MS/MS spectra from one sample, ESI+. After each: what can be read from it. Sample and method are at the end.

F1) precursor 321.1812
168.102:1.00 (C9H14NO2+);150.091:0.82 (C9H12NO+);178.086:0.62 (C10H12NO2+);108.081:0.57 (C7H10N+);275.175:0.41 (C16H23N2O2+ (loss of CH2O2));126.092:0.38 (C7H12NO+);303.170:0.36 (C17H23N2O3+ (loss of H2O));196.097:0.28 (C10H14NO3+);136.076:0.19 (C8H10NO+);83.086:0.14 (C6H11+)
321.179:0.12 (precursor);293.186:0.10 (C16H25N2O3+ (loss of CO));233.165:0.07 (C14H21N2O+ (loss of C3H4O3));285.160:0.05 (C17H21N2O2+ (loss of 2 H2O))
Call: C17H25N2O4+; most likely C17H24N2O4 as [M+H]+. No structure assigned. Estimated probability 0.92. Observed at 5.2 min.

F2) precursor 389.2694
353.248:1.00 (C24H33O2+ (loss of 2 H2O));371.259:0.87 (C24H35O3+ (loss of H2O));211.148:0.41 (C16H19+);335.237:0.30 (C24H31O+ (loss of 3 H2O));389.266:0.27 (precursor);252.187:0.26 (C19H24+•);253.194:0.21;95.085:0.18;123.079:0.15;145.101:0.14 (C11H13+)
229.159:0.12 (C16H21O+);271.205:0.12;157.101:0.11 (C12H13+);271.168:0.11
Call: Composition C24H37O4+; not identified further. Estimated probability 1.00. Observed at 5.2 min.

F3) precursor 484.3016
484.302:1.00 (precursor);110.072:0.34 (C5H8N3+);156.077:0.27 (C6H10N3O2+);438.297:0.12 (C23H40N3O5+ (loss of CH2O2));466.292:0.03 (C24H40N3O6+ (loss of H2O));95.061:0.03 (C5H7N2+);157.123:0.02;112.087:0.02 (C5H10N3+);83.061:0.02 (C4H7N2+);93.070:0.02
440.313:0.01;139.112:0.01;420.287:0.01;81.071:0.01 (C6H9+)
Call: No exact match. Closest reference: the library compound, CCCCCCCCCCCC(=O)NC(Cc1c[nH]cn1)C(=O)O ([M+H]+ 338.2438), shifted by +146.0579 (+C6H10O4). That gives C24H41N3O7 ([M+H]+). The link is tentative. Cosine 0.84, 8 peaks. Observed at 5.2 min.

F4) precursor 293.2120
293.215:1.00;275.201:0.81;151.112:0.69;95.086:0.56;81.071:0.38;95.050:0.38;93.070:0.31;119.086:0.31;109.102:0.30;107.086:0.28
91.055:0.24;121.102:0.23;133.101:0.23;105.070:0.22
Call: Not annotated. Observed at 5.3 min.

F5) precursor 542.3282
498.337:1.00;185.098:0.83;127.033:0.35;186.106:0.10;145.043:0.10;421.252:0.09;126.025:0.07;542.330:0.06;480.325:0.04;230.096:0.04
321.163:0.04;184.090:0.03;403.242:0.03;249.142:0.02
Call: Not annotated. Observed at 5.3 min.

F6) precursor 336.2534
318.243:1.00 (C20H32NO2+ (loss of H2O));300.232:0.28 (C20H30NO+ (loss of 2 H2O));336.254:0.18 (precursor);96.045:0.04;318.214:0.04;258.222:0.03;84.081:0.02;223.078:0.01;272.238:0.01;300.163:0.01
95.086:0.01
Call: C20H34NO3+; most likely C20H33NO3 as [M+H]+. No structure assigned. Estimated probability 0.85. Observed at 5.3 min.

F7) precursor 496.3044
184.073:1.00 (C5H15NO4P+);104.107:0.34 (C5H14NO+);86.097:0.12 (C5H12N+);125.000:0.06 (C2H6O4P+);478.293:0.06 (C23H45NO7P+ (loss of H2O));266.152:0.04 (C11H25NO4P+);496.306:0.01 (precursor)
Call: Lipid PC 15:0 (C23H46NO8P, [M+H]+); chains and positions are not fixed. Estimated probability 0.95. Observed at 5.3 min.

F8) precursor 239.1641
193.159:1.00 (C13H21O+ (loss of CH2O2));221.154:0.93 (C14H21O2+ (loss of H2O));239.164:0.65 (precursor);119.086:0.38 (C9H11+);97.065:0.35 (C6H9O+);175.148:0.29 (C13H19+ (loss of CH2O2 + H2O));113.060:0.27 (C6H9O2+);95.086:0.26 (C7H11+);161.133:0.25 (C12H17+ (loss of C2H6O3));125.060:0.20 (C7H9O2+)
109.102:0.20 (C8H13+);133.101:0.20 (C10H13+);137.096:0.20 (C9H13O+);203.143:0.19 (C14H19O+ (loss of 2 H2O))
Call: Composition C14H23O3+; not identified further. Estimated probability 1.00. Observed at 5.3 min.

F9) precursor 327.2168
291.196:1.00 (C18H27O3+ (loss of 2 H2O));273.185:0.36 (C18H25O2+ (loss of 3 H2O));327.215:0.33 (precursor);123.081:0.25 (C8H11O+);81.071:0.23 (C6H9+);149.096:0.20 (C10H13O+);93.071:0.18 (C7H9+);109.065:0.17 (C7H9O+);95.086:0.16 (C7H11+);107.086:0.15 (C8H11+)
107.050:0.15 (C7H7O+);119.086:0.15 (C9H11+);131.086:0.14 (C10H11+);121.102:0.14
Call: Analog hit: FA 18:2;O3 | [M+H-H2O]+ | delta +15.9949 | +O. Ion formula C18H31O5+. The formula is firmer than the structure. Observed at 5.3 min.

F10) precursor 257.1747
193.159:1.00 (C13H21O+ (loss of CH2O2 + H2O));221.154:0.66 (C14H21O2+ (loss of 2 H2O));239.164:0.27 (C14H23O3+ (loss of H2O));97.065:0.24 (C6H9O+);113.060:0.18 (C6H9O2+);125.060:0.14 (C7H9O2+);175.148:0.12 (C13H19+ (loss of CH6O4));127.112:0.12 (C8H15O+);79.055:0.11 (C6H7+);161.133:0.10 (C12H17+ (loss of C2H8O4))
99.081:0.10 (C6H11O+);95.086:0.09 (C7H11+);119.086:0.09 (C9H11+);229.105:0.08
Call: Composition C14H25O4+; not identified further. Estimated probability 1.00. Observed at 5.3 min.

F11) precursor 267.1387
107.050:1.00 (C7H7O+);133.065:0.32 (C9H9O+);267.139:0.28 (precursor);147.081:0.20 (C10H11O+);159.081:0.18 (C11H11O+);121.065:0.10 (C8H9O+);173.096:0.07 (C12H13O+ (loss of C6H6O));135.081:0.04 (C9H11O+);221.129:0.04;154.050:0.04
145.065:0.03;250.152:0.03;105.070:0.02;161.096:0.02
Call: Composition C18H19O2+; not identified further. Estimated probability 1.00. Observed at 5.3 min.

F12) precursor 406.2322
406.231:1.00 (precursor);293.147:0.66 (C13H22N2NaO4+);196.095:0.20 (C8H15NNaO3+);388.287:0.09;138.053:0.06 (C5H9NNaO2+);353.246:0.03;81.071:0.02;95.086:0.02;135.117:0.01;147.117:0.01
370.280:0.01;145.101:0.01;159.117:0.01;95.050:0.01
Call: C19H33N3NaO5+; most likely C19H33N3O5 as [M+Na]+. No structure assigned. Estimated probability 0.96. Observed at 5.3 min.

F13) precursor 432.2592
396.238:1.00 (C21H34NO6+ (loss of 2 H2O));414.249:0.64 (C21H36NO7+ (loss of H2O));184.133:0.49 (C10H18NO2+);226.144:0.27 (C12H20NO3+);170.118:0.26 (C9H16NO2+);378.228:0.25 (C21H32NO5+ (loss of 3 H2O));354.228:0.16 (C19H32NO5+ (loss of C2H6O3));336.217:0.16 (C19H30NO4+ (loss of C2H8O4));308.173:0.15;182.154:0.12 (C11H20NO+)
227.128:0.12 (C12H19O4+);262.165:0.12 (C12H24NO5+);193.098:0.09;163.112:0.09 (C11H15O+)
Call: Level 4: C21H37NO8 | [M+H]+. Observed at 5.3 min.

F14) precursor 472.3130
103.040:1.00 (C4H7O3+);147.065:0.34 (C6H11O4+);205.107:0.13 (C9H17O5+);119.071:0.09 (C5H11O3+);87.045:0.07 (C4H7O2+);107.071:0.04 (C4H11O3+);263.149:0.03;89.060:0.03;117.091:0.02;165.076:0.01
455.285:0.01;175.133:0.01
Call: C21H46NO10+; most likely C21H42O10 as [M+NH4]+. No structure assigned. Likely class: Carboxylic acids and derivatives. Estimated probability 0.98. Observed at 5.4 min.

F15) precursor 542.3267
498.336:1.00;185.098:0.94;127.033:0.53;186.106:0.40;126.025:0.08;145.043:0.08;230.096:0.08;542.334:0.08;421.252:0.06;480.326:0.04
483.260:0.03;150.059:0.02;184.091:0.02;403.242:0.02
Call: Unknown. Observed at 5.4 min.

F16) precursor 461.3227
130.050:1.00 (C5H8NO3+);129.066:0.70 (C5H9N2O2+);147.077:0.56 (C5H11N2O3+);84.045:0.47 (C4H6NO+);279.232:0.33 (C18H31O2+);102.055:0.26 (C4H8NO2+);83.061:0.16 (C4H7N2+);425.301:0.11 (C23H41N2O5+ (loss of 2 H2O));101.071:0.11 (C4H9N2O+);95.086:0.11 (C7H11+)
261.221:0.10;81.071:0.10 (C6H9+);297.242:0.10 (C18H33O3+);408.275:0.09 (C23H38NO5+ (loss of 2 H2O + NH3))
Call: C23H45N2O7+; most likely C23H44N2O7 as [M+H]+. No structure assigned. Estimated probability 0.98. Observed at 5.4 min.
Possible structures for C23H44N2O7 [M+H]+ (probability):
  NC(=O)CCC(NC(=O)CCCCCCCC(O)C(O)CCCCCCCCO)C(=O)O (in silico) (0.20)
  not listed (0.80)

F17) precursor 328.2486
328.249:1.00 (precursor);310.238:0.47 (C18H32NO3+ (loss of H2O));292.227:0.34 (C18H30NO2+ (loss of 2 H2O));142.123:0.16 (C8H16NO+);275.201:0.15 (C18H27O2+ (loss of 2 H2O + NH3));293.211:0.15 (C18H29O3+ (loss of H2O + NH3));99.080:0.10 (C6H11O+);282.243:0.09 (C17H32NO2+ (loss of CH2O2));81.069:0.09 (C6H9+);196.133:0.09 (C11H18NO2+)
107.085:0.08;214.144:0.08 (C11H20NO3+);172.133:0.08 (C9H18NO2+);154.123:0.07 (C9H16NO+)
Call: Composition C18H34NO4+; not identified further. Estimated probability 1.00. Observed at 5.4 min.

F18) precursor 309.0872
263.082:1.00 (C16H11N2O2+ (loss of CH2O2));309.087:0.93 (precursor);281.092:0.44 (C16H13N2O3+ (loss of CO));206.084:0.06;291.193:0.04;273.184:0.03;235.087:0.03;81.071:0.02;93.070:0.02;95.086:0.01
107.086:0.01;207.092:0.01;123.081:0.01;119.086:0.01
Call: Composition C17H13N2O4+; not identified further. Estimated probability 1.00. Observed at 5.4 min.

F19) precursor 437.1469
263.082:1.00 (C16H11N2O2+);309.087:0.83 (C17H13N2O4+);281.092:0.50 (C16H13N2O3+);437.148:0.36 (precursor);419.135:0.26 (C22H19N4O5+ (loss of H2O));420.119:0.15 (C22H18N3O6+ (loss of NH3));308.103:0.13 (C17H14N3O3+);124.040:0.09 (C6H6NO2+);291.076:0.08 (C17H11N2O3+);247.087:0.07 (C16H11N2O+)
402.109:0.06 (C22H16N3O5+ (loss of H2O + NH3));419.248:0.05;262.098:0.05 (C16H12N3O+);206.084:0.04
Call: C22H21N4O6+; most likely C22H20N4O6 as [M+H]+. No structure assigned. Estimated probability 0.95. Observed at 5.4 min.
Possible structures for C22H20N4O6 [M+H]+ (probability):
  NC(=O)CCC(NC(=O)c1cc2c([nH]c3ccccc32)c(-c2ccc(CO)o2)n1)C(=O)O (in silico) (0.22)
  not listed (0.78)

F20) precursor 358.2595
358.259:1.00 (precursor);322.238:0.40 (C19H32NO3+ (loss of 2 H2O));304.227:0.20 (C19H30NO2+ (loss of 3 H2O));340.248:0.16 (C19H34NO4+ (loss of H2O));121.102:0.07;170.118:0.07 (C9H16NO2+);81.071:0.05 (C6H9+);139.112:0.05 (C9H15O+);95.086:0.05 (C7H11+);93.071:0.04 (C7H9+)
286.217:0.04 (C19H28NO+ (loss of H8O4));305.211:0.04 (C19H29O3+ (loss of 2 H2O + NH3));203.128:0.04 (C10H19O4+);138.128:0.04 (C9H16N+)
Call: C19H36NO5+; most likely C19H35NO5 as [M+H]+. No structure assigned. Estimated probability 0.75. Observed at 5.4 min.

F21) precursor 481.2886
481.289:1.00 (precursor);140.144:0.13 (C9H18N+);463.276:0.09;334.235:0.09 (C18H33NNaO3+);151.048:0.08 (C5H8N2NaO2+);126.022:0.08;169.059:0.07 (C5H10N2NaO3+);464.262:0.06 (C23H39NNaO7+ (loss of NH3));152.032:0.06 (C5H7NNaO3+);335.219:0.04
323.158:0.04 (C14H24N2NaO5+);363.189:0.04 (C17H28N2NaO5+);445.267:0.03;342.264:0.03
Call: C23H42N2NaO7+; most likely C23H42N2O7 as [M+Na]+. No structure assigned. Likely class: Carboxylic acids and derivatives. Estimated probability 0.93. Observed at 5.4 min.

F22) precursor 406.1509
371.113:1.00 (C20H19O7+ (loss of H2O + NH3));149.060:0.31 (C9H9O2+);203.070:0.29 (C12H11O3+);195.065:0.29 (C10H11O4+);311.091:0.28 (C18H15O5+ (loss of C2H9NO3));161.060:0.24 (C10H9O2+);388.209:0.15;388.289:0.15;156.138:0.13 (C9H18NO+);334.218:0.11
95.086:0.09 (C7H11+);121.102:0.08;248.165:0.08;353.246:0.07
Call: C20H24NO8+; most likely C20H20O8 as [M+NH4]+. No structure assigned. Estimated probability 0.92. Observed at 5.5 min.

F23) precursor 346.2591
346.259:1.00 (precursor);160.133:0.45 (C8H18NO2+);173.117:0.41 (C9H17O3+);155.107:0.31 (C9H15O2+);232.154:0.28 (C11H22NO4+);211.133:0.21;139.112:0.16 (C9H15O+);142.123:0.15 (C8H16NO+);196.133:0.15;293.211:0.13 (C18H29O3+ (loss of 2 H2O + NH3))
109.102:0.10 (C8H13+);99.081:0.10 (C6H11O+);214.144:0.10 (C11H20NO3+);311.222:0.06 (C18H31O4+ (loss of H2O + NH3))
Call: C18H36NO5+; most likely C18H35NO5 as [M+H]+. No structure assigned. Estimated probability 0.89. Observed at 5.5 min.

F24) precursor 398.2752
131.070:1.00 (C6H11O3+);103.076:0.16 (C5H11O2+);117.091:0.07 (C6H13O2+);189.112:0.05 (C9H17O4+);381.249:0.05 (C18H37O8+ (loss of NH3));175.133:0.03;170.118:0.02;247.154:0.02;85.065:0.01;211.133:0.01
Call: C18H40NO8+; most likely C18H36O8 as [M+NH4]+. No structure assigned. Likely class: Organooxygen compounds. Estimated probability 0.97. Observed at 5.5 min.
Possible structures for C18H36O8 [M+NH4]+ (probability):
  CC(O)COC(C)COC(C)COC(C)COC(C)COC(C)C(=O)O (in silico) (0.14)
  CC(O)COC(C)COC(C)COC(C)C(=O)OC(C)COC(C)CO (0.05)
  not listed (0.81)

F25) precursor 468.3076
156.077:1.00 (C6H10N3O2+);110.072:0.67 (C5H8N3+);468.307:0.59 (precursor);95.061:0.03;422.301:0.03;83.061:0.02;81.070:0.02;93.045:0.01;149.133:0.01;93.070:0.01
83.086:0.01
Call: Composition C24H42N3O6+; not identified further. Likely class: Carboxylic acids and derivatives. Estimated probability 1.00. Observed at 5.5 min.

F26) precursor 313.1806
267.175:1.00 (C19H23O+ (loss of CH2O2));211.112:0.37 (C15H15O+);209.133:0.10 (C16H17+);173.096:0.09 (C12H13O+);249.165:0.09 (C19H21+ (loss of CH2O2 + H2O));187.112:0.07 (C13H15O+);95.086:0.07 (C7H11+);277.216:0.06;225.128:0.06 (C16H17O+ (loss of C4H8O2));81.071:0.06 (C6H9+)
197.096:0.05 (C14H13O+);107.086:0.04 (C8H11+);121.101:0.03;135.117:0.03
Call: Composition C20H25O3+; not identified further. Estimated probability 1.00. Observed at 5.5 min.

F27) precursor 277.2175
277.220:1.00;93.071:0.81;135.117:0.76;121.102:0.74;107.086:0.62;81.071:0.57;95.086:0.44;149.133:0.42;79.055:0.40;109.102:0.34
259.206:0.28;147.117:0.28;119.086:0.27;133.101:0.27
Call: Unknown. Observed at 5.5 min.

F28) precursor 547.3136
178.087:1.00 (C10H12NO2+);178.123:0.77 (C11H16NO+);291.170:0.53 (C16H23N2O3+);319.165:0.47 (C17H23N2O4+);116.071:0.39 (C5H10NO2+);86.097:0.33 (C5H12N+);229.155:0.26 (C11H21N2O3+);291.207:0.25 (C17H27N2O2+);319.202:0.16 (C18H27N2O3+);432.293:0.11
389.288:0.10;160.112:0.08 (C11H14N+);120.081:0.07 (C8H10N+);84.082:0.06 (C5H10N+)
Call: C28H43N4O7+; most likely C28H42N4O7 as [M+H]+. No structure assigned. Estimated probability 0.91. Observed at 5.5 min.

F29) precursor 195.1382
135.117:1.00 (C10H15+ (loss of C2H4O2));93.070:0.56 (C7H9+);79.055:0.53 (C6H7+);125.060:0.25 (C7H9O2+ (loss of C5H10));107.086:0.23 (C8H11+ (loss of C4H8O2));139.075:0.15 (C8H11O2+ (loss of C4H8));83.050:0.14 (C5H7O+);149.133:0.12 (C11H17+ (loss of CH2O2));133.101:0.09 (C10H13+ (loss of C2H6O2));97.065:0.09 (C6H9O+ (loss of C6H10O))
107.050:0.09 (C7H7O+ (loss of C5H12O));177.127:0.09 (C12H17O+ (loss of H2O));81.071:0.08 (C6H9+);153.127:0.06 (C10H17O+ (loss of C2H2O))
Call: Composition C12H19O2+; not identified further. Estimated probability 1.00. Observed at 5.5 min.

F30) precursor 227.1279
227.128:1.00 (precursor);163.112:0.95 (C11H15O+ (loss of CH2O2 + H2O));135.117:0.58 (C10H15+ (loss of C2H4O4));145.101:0.30 (C11H13+ (loss of CH6O4));95.086:0.26 (C7H11+);181.122:0.19 (C11H17O2+ (loss of CH2O2));93.070:0.18 (C7H9+);107.086:0.18 (C8H11+);121.101:0.14;79.055:0.10 (C6H7+)
81.071:0.10 (C6H9+);119.086:0.09 (C9H11+);107.050:0.06 (C7H7O+);83.086:0.06 (C6H11+)
Call: Composition C12H19O4+; not identified further. Estimated probability 1.00. Observed at 5.6 min.

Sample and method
Organism or sample type: Mus musculus
MS platform: Q Exactive
Preparation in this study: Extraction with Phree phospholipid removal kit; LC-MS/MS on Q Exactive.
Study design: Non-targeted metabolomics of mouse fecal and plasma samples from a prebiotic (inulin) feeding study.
Extract: Phree phospholipid removal kit
Material: feces
Treatment: inulin prebiotic
Title: Plasma and Fecal Samples
